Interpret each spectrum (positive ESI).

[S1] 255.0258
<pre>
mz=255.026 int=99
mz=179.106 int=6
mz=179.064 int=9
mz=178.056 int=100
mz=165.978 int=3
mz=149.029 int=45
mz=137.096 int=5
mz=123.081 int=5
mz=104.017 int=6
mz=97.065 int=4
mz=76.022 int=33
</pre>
Ion formula probably C10H11N2O2S2+. Observed at 146 s.
Assigned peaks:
  76.022 C2H6NS+
  97.065 C6H9O+
  104.017 C3H6NOS+
  149.029 C8H7NS+•
  178.056 C9H10N2S+•
  179.064 C9H11N2S+
  255.026 C10H11N2O2S2+ (precursor)

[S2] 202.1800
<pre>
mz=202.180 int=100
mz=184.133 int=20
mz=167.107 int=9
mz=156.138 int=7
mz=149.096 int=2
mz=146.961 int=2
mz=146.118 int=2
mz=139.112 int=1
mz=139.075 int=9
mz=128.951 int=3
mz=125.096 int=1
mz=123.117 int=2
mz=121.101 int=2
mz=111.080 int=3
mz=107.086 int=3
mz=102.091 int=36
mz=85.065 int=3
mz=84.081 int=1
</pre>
Composition C11H24NO2+; not identified further. Observed at 144 s.
Assigned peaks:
  85.065 C5H9O+
  107.086 C8H11+
  111.080 C7H11O+
  121.101 C9H13+
  123.117 C9H15+
  156.138 C9H18NO+
  202.180 C11H24NO2+ (precursor)

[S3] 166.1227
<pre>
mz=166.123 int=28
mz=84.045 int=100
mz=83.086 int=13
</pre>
Composition C10H16NO+; not identified further. Observed at 136 s.
Assigned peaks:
  83.086 C6H11+
  84.045 C4H6NO+
  166.123 C10H16NO+ (precursor)

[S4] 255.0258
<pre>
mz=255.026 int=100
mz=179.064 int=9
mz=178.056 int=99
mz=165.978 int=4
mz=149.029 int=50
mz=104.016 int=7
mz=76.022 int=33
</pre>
Ion formula probably C10H11N2O2S2+. Observed at 151 s.
Assigned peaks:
  76.022 C2H6NS+
  104.016 C3H6NOS+
  149.029 C8H7NS+•
  178.056 C9H10N2S+•
  179.064 C9H11N2S+
  255.026 C10H11N2O2S2+ (precursor)

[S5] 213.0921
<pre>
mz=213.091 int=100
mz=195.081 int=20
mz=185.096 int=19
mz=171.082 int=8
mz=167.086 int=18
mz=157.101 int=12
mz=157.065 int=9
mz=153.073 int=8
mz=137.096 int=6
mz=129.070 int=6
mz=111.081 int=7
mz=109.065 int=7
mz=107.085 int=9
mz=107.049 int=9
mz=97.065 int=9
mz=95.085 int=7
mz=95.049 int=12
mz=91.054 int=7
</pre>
Composition C14H13O2+; not identified further. Observed at 192 s.
Assigned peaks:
  91.054 C7H7+
  95.049 C6H7O+
  97.065 C6H9O+
  107.049 C7H7O+
  109.065 C7H9O+
  129.070 C10H9+
  157.065 C11H9O+
  157.101 C12H13+
  167.086 C13H11+
  185.096 C13H13O+
  195.081 C14H11O+
  213.091 C14H13O2+ (precursor)

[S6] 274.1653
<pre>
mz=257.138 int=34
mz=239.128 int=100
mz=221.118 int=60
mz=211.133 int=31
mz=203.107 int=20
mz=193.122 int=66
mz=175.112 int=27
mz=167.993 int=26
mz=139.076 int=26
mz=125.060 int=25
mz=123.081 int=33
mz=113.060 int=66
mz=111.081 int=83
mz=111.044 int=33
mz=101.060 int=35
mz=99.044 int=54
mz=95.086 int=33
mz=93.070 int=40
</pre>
Composition C13H24NO5+; not identified further. Observed at 153 s.
Assigned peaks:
  93.070 C7H9+
  95.086 C7H11+
  99.044 C5H7O2+
  101.060 C5H9O2+
  111.044 C6H7O2+
  111.081 C7H11O+
  113.060 C6H9O2+
  125.060 C7H9O2+
  139.076 C8H11O2+
  175.112 C12H15O+
  193.122 C12H17O2+
  203.107 C13H15O2+
  211.133 C12H19O3+
  221.118 C13H17O3+
  239.128 C13H19O4+
  257.138 C13H21O5+

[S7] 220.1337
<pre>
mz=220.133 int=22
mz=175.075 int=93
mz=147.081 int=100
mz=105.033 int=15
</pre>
Ion formula probably C13H18NO2+. Observed at 191 s.
Assigned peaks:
  105.033 C7H5O+
  147.081 C10H11O+
  175.075 C11H11O2+
  220.133 C13H18NO2+ (precursor)

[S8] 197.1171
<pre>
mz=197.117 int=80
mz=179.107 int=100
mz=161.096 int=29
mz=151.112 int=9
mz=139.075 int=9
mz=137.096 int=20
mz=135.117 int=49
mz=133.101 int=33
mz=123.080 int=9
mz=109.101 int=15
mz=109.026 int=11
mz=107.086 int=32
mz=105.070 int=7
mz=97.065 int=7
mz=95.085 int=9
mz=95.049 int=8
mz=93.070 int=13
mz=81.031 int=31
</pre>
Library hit: Loliolide; C11H16O3; [M+H]+; CC1(C)CC(O)CC2(C)OC(=O)C=C12. Belongs to Benzofurans. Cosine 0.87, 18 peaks. Observed at 140 s.
Assigned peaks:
  93.070 C7H9+
  95.049 C6H7O+
  95.085 C7H11+
  105.070 C8H9+
  107.086 C8H11+
  109.101 C8H13+
  133.101 C10H13+
  135.117 C10H15+
  137.096 C9H13O+
  151.112 C10H15O+
  161.096 C11H13O+
  179.107 C11H15O2+
  197.117 C11H17O3+ (precursor)

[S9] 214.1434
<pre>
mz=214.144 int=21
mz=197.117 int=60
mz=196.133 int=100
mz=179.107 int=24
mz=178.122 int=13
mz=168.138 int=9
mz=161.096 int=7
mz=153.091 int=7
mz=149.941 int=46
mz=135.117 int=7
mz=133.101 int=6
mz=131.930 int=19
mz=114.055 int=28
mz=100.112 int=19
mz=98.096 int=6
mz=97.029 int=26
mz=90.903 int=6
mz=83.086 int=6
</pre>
Ion C11H20NO3+, likely [M+H]+ of C11H19NO3; structure open. Class: Fatty Acyls. Observed at 149 s.
Assigned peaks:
  83.086 C6H11+
  97.029 C5H5O2+
  98.096 C6H12N+
  100.112 C6H14N+
  114.055 C5H8NO2+
  133.101 C10H13+
  135.117 C10H15+
  153.091 C9H13O2+
  161.096 C11H13O+
  168.138 C10H18NO+
  178.122 C11H16NO+
  179.107 C11H15O2+
  196.133 C11H18NO2+
  197.117 C11H17O3+
  214.144 C11H20NO3+ (precursor)
Possible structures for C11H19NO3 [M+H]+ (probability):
  5-(cyclohexylamino)-5-oxopentanoic acid, O=C(O)CCCC(=O)NC1CCCCC1 (in silico): 0.11
  not listed: 0.89

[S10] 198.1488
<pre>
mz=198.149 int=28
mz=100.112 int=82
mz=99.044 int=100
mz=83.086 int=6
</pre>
Composition C11H20NO2+; not identified further. Observed at 159 s.
Assigned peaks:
  83.086 C6H11+
  99.044 C5H7O2+
  100.112 C6H14N+
  198.149 C11H20NO2+ (precursor)

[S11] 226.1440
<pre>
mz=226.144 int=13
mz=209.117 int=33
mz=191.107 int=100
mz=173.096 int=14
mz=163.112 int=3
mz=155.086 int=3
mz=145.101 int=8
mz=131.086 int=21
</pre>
Ion C12H20NO3+, likely [M+NH4]+ of C12H16O3; structure open. Observed at 156 s.
Assigned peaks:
  131.086 C10H11+
  145.101 C11H13+
  173.096 C12H13O+
  191.107 C12H15O2+
  209.117 C12H17O3+
  226.144 C12H20NO3+ (precursor)
Possible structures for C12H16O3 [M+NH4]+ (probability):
  Coronafacic acid, CCC1C=C(C(=O)O)C2CCC(=O)C2C1: 0.10
  not listed: 0.90

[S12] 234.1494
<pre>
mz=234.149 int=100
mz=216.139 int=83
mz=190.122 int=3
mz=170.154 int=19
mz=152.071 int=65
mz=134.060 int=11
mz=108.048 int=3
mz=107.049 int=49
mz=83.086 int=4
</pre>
Composition C14H20NO2+; not identified further. Observed at 194 s.
Assigned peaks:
  83.086 C6H11+
  107.049 C7H7O+
  134.060 C8H8NO+
  152.071 C8H10NO2+
  216.139 C14H18NO+
  234.149 C14H20NO2+ (precursor)

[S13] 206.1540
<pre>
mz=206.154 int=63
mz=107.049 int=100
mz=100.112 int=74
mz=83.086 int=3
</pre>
Ion C13H20NO+, likely [M+H]+ of C13H19NO; structure open. Class: Phenols. Observed at 143 s.
Assigned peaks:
  100.112 C6H14N+
  107.049 C7H7O+
  206.154 C13H20NO+ (precursor)
Possible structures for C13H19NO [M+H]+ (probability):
  2-[(cyclohexylamino)methyl]phenol, Oc1ccccc1CNC1CCCCC1: 0.46
  not listed: 0.54

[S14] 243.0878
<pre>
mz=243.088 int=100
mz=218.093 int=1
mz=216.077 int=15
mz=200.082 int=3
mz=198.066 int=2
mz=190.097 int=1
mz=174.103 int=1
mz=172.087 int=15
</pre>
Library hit: lumichrome; C12H10N4O2; [M+H]+; Cc1cc2nc3[nH]c(=O)[nH]c(=O)c3nc2cc1C. Compound class: Pteridines and derivatives. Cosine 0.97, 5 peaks. Observed at 163 s.
Assigned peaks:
  172.087 C10H10N3+
  198.066 C11H8N3O+
  200.082 C11H10N3O+
  216.077 C11H10N3O2+
  243.088 C12H11N4O2+ (precursor)

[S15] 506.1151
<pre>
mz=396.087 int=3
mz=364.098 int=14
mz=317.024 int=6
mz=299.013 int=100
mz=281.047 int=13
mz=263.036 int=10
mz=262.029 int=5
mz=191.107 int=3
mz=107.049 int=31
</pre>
No annotation. Observed at 172 s.

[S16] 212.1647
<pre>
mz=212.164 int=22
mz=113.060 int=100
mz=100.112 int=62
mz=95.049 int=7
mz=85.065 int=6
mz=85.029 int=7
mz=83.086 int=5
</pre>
Composition C12H22NO2+; not identified further. Observed at 187 s.
Assigned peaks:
  83.086 C6H11+
  85.029 C4H5O2+
  85.065 C5H9O+
  95.049 C6H7O+
  100.112 C6H14N+
  113.060 C6H9O2+
  212.164 C12H22NO2+ (precursor)

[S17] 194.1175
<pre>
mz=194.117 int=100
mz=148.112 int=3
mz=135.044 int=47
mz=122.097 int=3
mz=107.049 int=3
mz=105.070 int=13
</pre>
Composition C11H16NO2+; not identified further. Observed at 154 s.
Assigned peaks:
  105.070 C8H9+
  107.049 C7H7O+
  122.097 C8H12N+
  135.044 C8H7O2+
  148.112 C10H14N+
  194.117 C11H16NO2+ (precursor)
Possible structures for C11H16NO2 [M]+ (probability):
  (4-carboxyphenyl)methyl-trimethylazanium, C[N+](C)(C)Cc1ccc(C(=O)O)cc1: 0.27
  not listed: 0.73

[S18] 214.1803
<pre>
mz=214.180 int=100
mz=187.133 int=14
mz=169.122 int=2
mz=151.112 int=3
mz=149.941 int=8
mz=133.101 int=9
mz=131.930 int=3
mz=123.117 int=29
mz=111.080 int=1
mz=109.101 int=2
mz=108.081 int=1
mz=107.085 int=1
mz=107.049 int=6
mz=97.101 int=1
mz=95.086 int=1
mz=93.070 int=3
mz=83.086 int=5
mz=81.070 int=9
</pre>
Composition C12H24NO2+; not identified further. Observed at 193 s.
Assigned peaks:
  81.070 C6H9+
  83.086 C6H11+
  93.070 C7H9+
  95.086 C7H11+
  97.101 C7H13+
  107.049 C7H7O+
  107.085 C8H11+
  108.081 C7H10N+
  109.101 C8H13+
  111.080 C7H11O+
  123.117 C9H15+
  133.101 C10H13+
  151.112 C10H15O+
  169.122 C10H17O2+
  214.180 C12H24NO2+ (precursor)

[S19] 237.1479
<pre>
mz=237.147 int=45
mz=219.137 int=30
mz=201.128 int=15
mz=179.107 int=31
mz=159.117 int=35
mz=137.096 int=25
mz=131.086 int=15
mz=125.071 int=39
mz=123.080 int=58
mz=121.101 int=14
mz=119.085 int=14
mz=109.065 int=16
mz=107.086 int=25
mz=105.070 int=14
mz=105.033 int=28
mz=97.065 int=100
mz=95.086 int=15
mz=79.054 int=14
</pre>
Composition C14H21O3+; not identified further. Observed at 177 s.
Assigned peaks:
  79.054 C6H7+
  95.086 C7H11+
  97.065 C6H9O+
  105.033 C7H5O+
  105.070 C8H9+
  107.086 C8H11+
  109.065 C7H9O+
  119.085 C9H11+
  121.101 C9H13+
  131.086 C10H11+
  137.096 C9H13O+
  159.117 C12H15+
  179.107 C11H15O2+
  201.128 C14H17O+
  219.137 C14H19O2+
  237.147 C14H21O3+ (precursor)

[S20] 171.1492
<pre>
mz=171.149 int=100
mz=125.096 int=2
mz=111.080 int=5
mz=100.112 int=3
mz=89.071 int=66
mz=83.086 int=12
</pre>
Composition C9H19N2O+; not identified further. Observed at 165 s.
Assigned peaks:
  83.086 C6H11+
  89.071 C3H9N2O+
  100.112 C6H14N+
  111.080 C7H11O+
  171.149 C9H19N2O+ (precursor)

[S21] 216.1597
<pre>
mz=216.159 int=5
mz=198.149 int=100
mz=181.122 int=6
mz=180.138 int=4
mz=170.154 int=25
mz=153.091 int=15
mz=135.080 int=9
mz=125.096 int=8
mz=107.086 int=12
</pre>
Ion C11H22NO3+, likely [M+H]+ of C11H21NO3; structure open. Observed at 172 s.
Assigned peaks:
  107.086 C8H11+
  125.096 C8H13O+
  135.080 C9H11O+
  153.091 C9H13O2+
  170.154 C10H20NO+
  181.122 C11H17O2+
  198.149 C11H20NO2+
  216.159 C11H22NO3+ (precursor)
Possible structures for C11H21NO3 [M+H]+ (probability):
  CN(C)C(=O)CCCCCCCC(=O)O (in silico): 0.19
  not listed: 0.81

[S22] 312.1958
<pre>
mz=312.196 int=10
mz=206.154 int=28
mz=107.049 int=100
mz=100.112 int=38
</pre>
Ion C20H26NO2+, likely [M+H]+ of C20H25NO2; structure open. Observed at 169 s.
Assigned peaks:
  100.112 C6H14N+
  107.049 C7H7O+
  206.154 C13H20NO+
  312.196 C20H26NO2+ (precursor)

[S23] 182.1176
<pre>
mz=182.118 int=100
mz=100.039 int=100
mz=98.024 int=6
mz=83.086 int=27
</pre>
Composition C10H16NO2+; not identified further. Observed at 182 s.
Assigned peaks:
  83.086 C6H11+
  98.024 C4H4NO2+
  100.039 C4H6NO2+
  182.118 C10H16NO2+ (precursor)

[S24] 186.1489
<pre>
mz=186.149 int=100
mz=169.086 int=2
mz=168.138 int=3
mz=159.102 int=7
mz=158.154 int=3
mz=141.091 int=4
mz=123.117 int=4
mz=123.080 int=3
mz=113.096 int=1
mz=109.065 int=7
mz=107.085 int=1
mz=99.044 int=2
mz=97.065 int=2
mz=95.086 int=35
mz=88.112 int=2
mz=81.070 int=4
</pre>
Composition C10H20NO2+; not identified further. Observed at 156 s.
Assigned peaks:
  81.070 C6H9+
  88.112 C5H14N+
  95.086 C7H11+
  97.065 C6H9O+
  99.044 C5H7O2+
  107.085 C8H11+
  109.065 C7H9O+
  113.096 C7H13O+
  123.117 C9H15+
  141.091 C8H13O2+
  158.154 C9H20NO+
  168.138 C10H18NO+
  186.149 C10H20NO2+ (precursor)

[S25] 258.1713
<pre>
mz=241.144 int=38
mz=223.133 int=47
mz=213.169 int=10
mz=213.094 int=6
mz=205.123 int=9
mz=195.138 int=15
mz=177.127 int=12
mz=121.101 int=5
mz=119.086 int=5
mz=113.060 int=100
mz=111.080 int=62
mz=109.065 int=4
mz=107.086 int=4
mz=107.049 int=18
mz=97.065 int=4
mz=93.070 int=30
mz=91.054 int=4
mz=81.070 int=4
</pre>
Ion C13H24NO4+, likely [M+NH4]+ of C13H20O4; structure open. Observed at 195 s.
Assigned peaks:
  91.054 C7H7+
  93.070 C7H9+
  107.049 C7H7O+
  111.080 C7H11O+
  113.060 C6H9O2+
  119.086 C9H11+
  121.101 C9H13+
  177.127 C12H17O+
  195.138 C12H19O2+
  205.123 C13H17O2+
  223.133 C13H19O3+
  241.144 C13H21O4+

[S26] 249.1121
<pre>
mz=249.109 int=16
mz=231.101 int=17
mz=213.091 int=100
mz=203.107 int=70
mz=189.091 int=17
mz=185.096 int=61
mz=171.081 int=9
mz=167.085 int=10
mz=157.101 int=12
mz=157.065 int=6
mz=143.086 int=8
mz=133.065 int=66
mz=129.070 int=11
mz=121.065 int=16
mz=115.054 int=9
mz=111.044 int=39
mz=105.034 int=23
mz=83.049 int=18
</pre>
Ion C14H17O4+, likely [M+H]+ of C14H16O4; structure open. Observed at 181 s.
Assigned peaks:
  83.049 C5H7O+
  105.034 C7H5O+
  111.044 C6H7O2+
  115.054 C9H7+
  121.065 C8H9O+
  129.070 C10H9+
  133.065 C9H9O+
  143.086 C11H11+
  157.065 C11H9O+
  157.101 C12H13+
  167.085 C13H11+
  171.081 C12H11O+
  185.096 C13H13O+
  189.091 C12H13O2+
  203.107 C13H15O2+
  213.091 C14H13O2+
  231.101 C14H15O3+

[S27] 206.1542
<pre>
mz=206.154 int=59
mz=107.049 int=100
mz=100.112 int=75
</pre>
Ion C13H20NO+, likely [M+H]+ of C13H19NO; structure open. Class: Phenols. Observed at 148 s.
Assigned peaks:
  100.112 C6H14N+
  107.049 C7H7O+
  206.154 C13H20NO+ (precursor)
Possible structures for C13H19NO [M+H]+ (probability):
  2-[(cyclohexylamino)methyl]phenol, Oc1ccccc1CNC1CCCCC1: 0.46
  not listed: 0.54

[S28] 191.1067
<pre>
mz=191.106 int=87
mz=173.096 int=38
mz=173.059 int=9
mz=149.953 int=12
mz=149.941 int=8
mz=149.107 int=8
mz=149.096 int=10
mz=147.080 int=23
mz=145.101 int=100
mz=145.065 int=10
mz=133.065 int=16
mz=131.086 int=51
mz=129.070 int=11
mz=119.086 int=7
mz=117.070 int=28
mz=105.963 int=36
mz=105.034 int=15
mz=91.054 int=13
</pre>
Composition C12H15O2+; not identified further. Observed at 156 s.
Assigned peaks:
  91.054 C7H7+
  105.034 C7H5O+
  117.070 C9H9+
  119.086 C9H11+
  129.070 C10H9+
  131.086 C10H11+
  133.065 C9H9O+
  145.065 C10H9O+
  145.101 C11H13+
  147.080 C10H11O+
  149.096 C10H13O+
  173.096 C12H13O+
  191.106 C12H15O2+ (precursor)

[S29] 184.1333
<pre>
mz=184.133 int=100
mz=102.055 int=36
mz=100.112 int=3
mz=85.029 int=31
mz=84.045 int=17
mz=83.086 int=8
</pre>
Composition C10H18NO2+; not identified further. Observed at 135 s.
Assigned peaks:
  83.086 C6H11+
  84.045 C4H6NO+
  85.029 C4H5O2+
  100.112 C6H14N+
  102.055 C4H8NO2+
  184.133 C10H18NO2+ (precursor)

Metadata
Organism: Marinobacter
Acquired on: Q Exactive
Preparation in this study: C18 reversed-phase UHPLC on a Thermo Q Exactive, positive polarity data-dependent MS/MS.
This injection: treatment: iron 3 mM
Dataset: Bacterial inhibitory zone exp 20190118
